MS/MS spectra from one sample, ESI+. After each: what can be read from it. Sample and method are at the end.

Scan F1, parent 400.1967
365.1595 100 C19H25O7+ (H2O + NH3 lost)
351.1438 69 C18H23O7+ (CH7NO lost)
305.1386 69 C17H21O5+ (C2H9NO3 lost)
319.1540 61 C18H23O5+ (CH7NO3 lost)
337.1648 56 C18H25O6+ (CH5NO2 lost)
287.1280 56 C17H19O4+
333.1331 56 C18H21O6+ (CH9NO2 lost)
383.1692 53
259.1332 48 C16H19O3+
347.1484 46 C19H23O6+ (2 H2O + NH3 lost)
ID: C19H30NO8+; most likely C19H26O8 as [M+NH4]+. No structure assigned. Eluted at 408 s.

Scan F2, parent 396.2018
361.1646 100 C20H25O6+ (H2O + NH3 lost)
379.1753 82 C20H27O7+ (NH3 lost)
333.1698 53 C19H25O5+ (CH5NO2 lost)
315.1589 52 C19H23O4+ (CH7NO3 lost)
343.1541 43 C20H23O5+ (2 H2O + NH3 lost)
301.1438 39 C18H21O4+ (C2H9NO3 lost)
347.1493 36 C19H23O6+ (CH7NO lost)
329.1386 28 C19H21O5+ (CH9NO2 lost)
283.1331 28 C18H19O3+
319.1541 27 C18H23O5+ (C2H7NO2 lost)
ID: C20H30NO7+; most likely C20H26O7 as [M+NH4]+. No structure assigned. Eluted at 409 s.

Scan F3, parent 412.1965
377.1588 100 C20H25O7+ (H2O + NH3 lost)
395.1696 71 C20H27O8+ (NH3 lost)
101.0598 64 C5H9O2+
183.1381 58 C11H19O2+
317.1384 58 C18H21O5+ (C2H9NO3 lost)
331.1537 53 C19H23O5+ (CH7NO3 lost)
377.1975 53
363.1436 51 C19H23O7+ (CH7NO lost)
349.1645 51 C19H25O6+ (CH5NO2 lost)
359.1862 43
ID: C20H30NO8+; most likely C20H26O8 as [M+NH4]+. No structure assigned. Eluted at 408 s.

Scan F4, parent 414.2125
379.1751 100 C20H27O7+ (H2O + NH3 lost)
319.1541 61 C18H23O5+ (C2H9NO3 lost)
301.1436 60 C18H21O4+
347.1490 59 C19H23O6+ (CH9NO2 lost)
361.1643 58 C20H25O6+ (2 H2O + NH3 lost)
333.1697 58 C19H25O5+ (CH7NO3 lost)
365.1599 57 C19H25O7+ (CH7NO lost)
183.1019 54 C10H15O3+
397.1904 48
351.1808 42 C19H27O6+ (CH5NO2 lost)
ID: C20H32NO8+; most likely C20H28O8 as [M+NH4]+. No structure assigned. Eluted at 408 s.

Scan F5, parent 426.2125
391.1753 100 C21H27O7+ (H2O + NH3 lost)
373.1645 50 C21H25O6+ (2 H2O + NH3 lost)
409.1886 50
345.1697 49 C20H25O5+ (CH7NO3 lost)
377.1598 47 C20H25O7+ (CH7NO lost)
331.1543 45 C19H23O5+ (C2H9NO3 lost)
359.1492 43 C20H23O6+ (CH9NO2 lost)
363.1804 40 C20H27O6+ (CH5NO2 lost)
313.1435 39 C19H21O4+
285.1487 33 C18H21O3+
ID: C21H32NO8+; most likely C21H28O8 as [M+NH4]+. No structure assigned. Eluted at 409 s.

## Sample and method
Source given for the study: Ocean Environmental Samples
Acquired on: Q Exactive
This injection: method: Q Exactive
Data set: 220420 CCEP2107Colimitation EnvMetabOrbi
Tags: Ocean
Accession: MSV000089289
